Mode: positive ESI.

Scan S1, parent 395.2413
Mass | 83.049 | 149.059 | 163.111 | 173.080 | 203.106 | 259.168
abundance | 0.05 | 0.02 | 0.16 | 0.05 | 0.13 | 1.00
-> C22H35O6+; most likely C22H34O6 as [M+H]+. No structure assigned. Retention 260 s.
Structure candidates for C22H34O6 [M+H]+, most likely first: CC(C)(C)c1cc(C=CC(=O)OCC(CO)(CO)CO)cc(C(C)(C)C)c1O (in silico), p=0.21; something else, p=0.79
Peaks: m/z 259.168 C17H23O2+; m/z 203.106 C13H15O2+; m/z 173.080 C8H13O4+; m/z 163.111 C11H15O+; m/z 83.049 C5H7O+

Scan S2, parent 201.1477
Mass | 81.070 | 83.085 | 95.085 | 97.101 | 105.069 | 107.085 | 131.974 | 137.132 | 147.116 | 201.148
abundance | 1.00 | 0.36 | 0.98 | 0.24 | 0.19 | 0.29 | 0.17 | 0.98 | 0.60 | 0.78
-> C11H21O3+; most likely C11H20O3 as [M+H]+. No structure assigned. Retention 202 s.
Structure candidates for C11H20O3 [M+H]+, most likely first: 9-acetyl pelargonic acid, CC(=O)CCCCCCCCC(=O)O, p=0.24; something else, p=0.76
Peaks: m/z 201.148 C11H21O3+ precursor; m/z 147.116 C11H15+ (3 H2O lost); m/z 137.132 C10H17+ (CH2O2 + H2O lost); m/z 107.085 C8H11+ (C3H10O3 lost); m/z 105.069 C8H9+ (C3H12O3 lost); m/z 97.101 C7H13+; m/z 95.085 C7H11+; m/z 83.085 C6H11+; m/z 81.070 C6H9+

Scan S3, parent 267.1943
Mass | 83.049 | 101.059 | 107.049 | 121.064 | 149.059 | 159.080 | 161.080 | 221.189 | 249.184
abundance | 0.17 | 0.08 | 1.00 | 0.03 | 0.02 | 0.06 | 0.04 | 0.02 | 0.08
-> Composition C16H27O3+; not identified further. Retention 254 s.
Peaks: m/z 249.184 C16H25O2+ (H2O lost); m/z 107.049 C7H7O+; m/z 101.059 C5H9O2+; m/z 83.049 C5H7O+

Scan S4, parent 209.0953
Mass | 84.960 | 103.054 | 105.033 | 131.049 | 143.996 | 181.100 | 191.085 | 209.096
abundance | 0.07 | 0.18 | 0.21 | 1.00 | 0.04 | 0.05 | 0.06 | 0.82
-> [M+H]+ of C15H12O: Chalcone, O=C(C=Cc1ccccc1)c1ccccc1. Class: Linear 1,3-diarylpropanoids. Retention 316 s.
Structure candidates for C15H12O [M+H]+, most likely first: Chalcone, O=C(C=Cc1ccccc1)c1ccccc1, p=0.97; something else, p=0.03
Peaks: m/z 209.096 C15H13O+ precursor; m/z 191.085 C15H11+ (H2O lost); m/z 181.100 C14H13+ (CO lost); m/z 131.049 C9H7O+ (C6H6 lost); m/z 105.033 C7H5O+ benzoyl; m/z 103.054 C8H7+ (*C=Cc1ccccc1)

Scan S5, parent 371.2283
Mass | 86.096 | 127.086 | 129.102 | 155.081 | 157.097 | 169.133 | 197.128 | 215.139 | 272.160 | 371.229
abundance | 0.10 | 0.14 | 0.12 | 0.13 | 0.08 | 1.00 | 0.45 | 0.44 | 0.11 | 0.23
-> C17H31N4O5+; most likely C17H30N4O5 as [M+H]+. No structure assigned. Retention 88 s.
Peaks: m/z 371.229 C17H31N4O5+ precursor; m/z 272.160 C12H22N3O4+ (C5H9NO lost); m/z 215.139 C10H19N2O3+; m/z 197.128 C10H17N2O2+; m/z 169.133 C9H17N2O+; m/z 157.097 C7H13N2O2+; m/z 155.081 C7H11N2O2+; m/z 129.102 C6H13N2O+; m/z 127.086 C6H11N2O+; m/z 86.096 C5H12N+

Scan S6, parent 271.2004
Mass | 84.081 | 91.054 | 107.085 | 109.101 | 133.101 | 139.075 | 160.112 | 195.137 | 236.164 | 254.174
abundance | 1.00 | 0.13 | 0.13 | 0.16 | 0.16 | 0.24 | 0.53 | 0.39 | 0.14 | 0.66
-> Composition C14H27N2O3+; not identified further. Retention 177 s.
Peaks: m/z 254.174 C14H24NO3+ (NH3 lost); m/z 236.164 C14H22NO2+ (H2O + NH3 lost); m/z 195.137 C12H19O2+ (C2H8N2O lost); m/z 160.112 C11H14N+; m/z 139.075 C8H11O2+; m/z 133.101 C10H13+; m/z 109.101 C8H13+; m/z 107.085 C8H11+; m/z 91.054 C7H7+; m/z 84.081 C5H10N+

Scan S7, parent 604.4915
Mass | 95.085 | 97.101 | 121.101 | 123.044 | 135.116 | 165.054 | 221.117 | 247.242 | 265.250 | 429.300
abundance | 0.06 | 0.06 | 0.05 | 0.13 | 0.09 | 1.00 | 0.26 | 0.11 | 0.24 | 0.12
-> C37H66NO5+; most likely C37H62O5 as [M+NH4]+. No structure assigned. Retention 468 s.
Peaks: m/z 247.242 C18H31+; m/z 221.117 C13H17O3+; m/z 165.054 C9H9O3+; m/z 135.116 C10H15+; m/z 123.044 C7H7O2+; m/z 121.101 C9H13+; m/z 97.101 C7H13+; m/z 95.085 C7H11+

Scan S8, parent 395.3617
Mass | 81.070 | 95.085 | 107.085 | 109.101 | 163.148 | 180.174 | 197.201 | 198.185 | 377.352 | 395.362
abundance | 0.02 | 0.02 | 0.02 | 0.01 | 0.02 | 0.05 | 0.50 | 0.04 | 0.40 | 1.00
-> Tentative composition C24H47N2O2+. Retention 285 s.
Peaks: m/z 395.362 C24H47N2O2+ precursor; m/z 377.352 C24H45N2O+ (H2O lost); m/z 198.185 C12H24NO+; m/z 197.201 C12H25N2+; m/z 180.174 C12H22N+; m/z 95.085 C7H11+

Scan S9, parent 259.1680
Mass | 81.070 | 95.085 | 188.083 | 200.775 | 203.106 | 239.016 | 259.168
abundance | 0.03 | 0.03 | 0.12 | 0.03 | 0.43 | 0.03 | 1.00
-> Composition C17H23O2+; not identified further. Retention 261 s.
Peaks: m/z 259.168 C17H23O2+ precursor; m/z 203.106 C13H15O2+ (C4H8 lost); m/z 188.083 C12H12O2+•; m/z 95.085 C7H11+; m/z 81.070 C6H9+

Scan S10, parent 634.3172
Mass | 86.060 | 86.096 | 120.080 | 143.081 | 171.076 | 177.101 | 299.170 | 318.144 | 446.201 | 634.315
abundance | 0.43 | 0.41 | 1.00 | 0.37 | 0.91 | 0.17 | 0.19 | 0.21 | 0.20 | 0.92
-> C29H44N7O9+; most likely C29H43N7O9 as [M+H]+. No structure assigned. Class: Polypeptides. Retention 138 s.
Peaks: m/z 634.315 C29H44N7O9+ precursor; m/z 446.201 C21H28N5O6+; m/z 177.101 C10H13N2O+; m/z 171.076 C7H11N2O3+; m/z 143.081 C6H11N2O2+; m/z 120.080 C8H10N+; m/z 86.096 C5H12N+; m/z 86.060 C4H8NO+

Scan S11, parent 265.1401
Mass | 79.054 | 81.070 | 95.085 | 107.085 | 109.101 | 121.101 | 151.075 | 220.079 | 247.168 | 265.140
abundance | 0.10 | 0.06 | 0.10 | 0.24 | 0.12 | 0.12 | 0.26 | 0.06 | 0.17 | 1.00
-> Composition C13H22NaO4+; not identified further. This ion alone may not settle the call. Retention 214 s.
Peaks: m/z 265.140 C13H22NaO4+ precursor; m/z 151.075 C9H11O2+; m/z 121.101 C9H13+; m/z 109.101 C8H13+; m/z 107.085 C8H11+; m/z 95.085 C7H11+; m/z 81.070 C6H9+; m/z 79.054 C6H7+

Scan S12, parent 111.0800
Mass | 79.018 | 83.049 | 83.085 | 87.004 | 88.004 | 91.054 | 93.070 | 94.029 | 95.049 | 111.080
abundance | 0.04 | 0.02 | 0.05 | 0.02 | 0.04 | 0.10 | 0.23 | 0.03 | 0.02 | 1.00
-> Composition C7H11O+; not identified further. Retention 166 s.
Peaks: m/z 111.080 C7H11O+ precursor; m/z 95.049 C6H7O+ (CH4 lost); m/z 93.070 C7H9+ (H2O lost); m/z 83.085 C6H11+ (CO lost); m/z 83.049 C5H7O+ (C2H4 lost)

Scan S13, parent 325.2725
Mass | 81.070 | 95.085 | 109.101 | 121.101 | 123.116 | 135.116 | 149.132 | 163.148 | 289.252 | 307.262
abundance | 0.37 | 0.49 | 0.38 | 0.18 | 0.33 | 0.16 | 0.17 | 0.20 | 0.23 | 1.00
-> Composition C20H37O3+; not identified further. Retention 342 s.
Peaks: m/z 307.262 C20H35O2+ (H2O lost); m/z 289.252 C20H33O+ (2 H2O lost); m/z 163.148 C12H19+; m/z 149.132 C11H17+; m/z 135.116 C10H15+; m/z 123.116 C9H15+; m/z 121.101 C9H13+; m/z 109.101 C8H13+; m/z 95.085 C7H11+; m/z 81.070 C6H9+

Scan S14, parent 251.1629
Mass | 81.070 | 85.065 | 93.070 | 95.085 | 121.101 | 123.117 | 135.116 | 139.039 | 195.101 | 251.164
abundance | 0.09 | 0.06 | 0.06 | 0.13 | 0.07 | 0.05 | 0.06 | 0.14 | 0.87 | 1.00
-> Composition C15H23O3+; not identified further. Class: Benzene and substituted derivatives. Retention 275 s.
Peaks: m/z 251.164 C15H23O3+ precursor; m/z 195.101 C11H15O3+ (C4H8 lost); m/z 139.039 C7H7O3+; m/z 135.116 C10H15+; m/z 123.117 C9H15+; m/z 121.101 C9H13+; m/z 95.085 C7H11+; m/z 93.070 C7H9+; m/z 85.065 C5H9O+; m/z 81.070 C6H9+

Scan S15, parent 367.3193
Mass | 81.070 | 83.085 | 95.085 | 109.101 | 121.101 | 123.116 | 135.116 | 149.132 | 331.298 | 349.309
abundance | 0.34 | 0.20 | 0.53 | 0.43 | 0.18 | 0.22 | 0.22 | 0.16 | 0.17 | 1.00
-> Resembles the [M+H]+ spectrum of FA 20:2 (m/z 309.2788); the precursor differs by +C3H6O. (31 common, 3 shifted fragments) Likely C23H42O3, observed as [M+H]+. The scaffold is a hypothesis. Retention 396 s.
Peaks: m/z 349.309 C23H41O2+ (H2O lost); m/z 331.298 C23H39O+ (2 H2O lost); m/z 149.132 C11H17+; m/z 135.116 C10H15+; m/z 123.116 C9H15+; m/z 121.101 C9H13+; m/z 109.101 C8H13+; m/z 95.085 C7H11+; m/z 83.085 C6H11+; m/z 81.070 C6H9+

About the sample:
Organism or sample type: Homo sapiens
Mass spectrometer: Q Exactive
Study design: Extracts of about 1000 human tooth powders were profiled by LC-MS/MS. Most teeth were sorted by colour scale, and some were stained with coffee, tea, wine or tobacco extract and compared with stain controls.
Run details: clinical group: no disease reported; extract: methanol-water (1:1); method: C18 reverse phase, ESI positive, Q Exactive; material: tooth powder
Study: phase2 1000 teeth
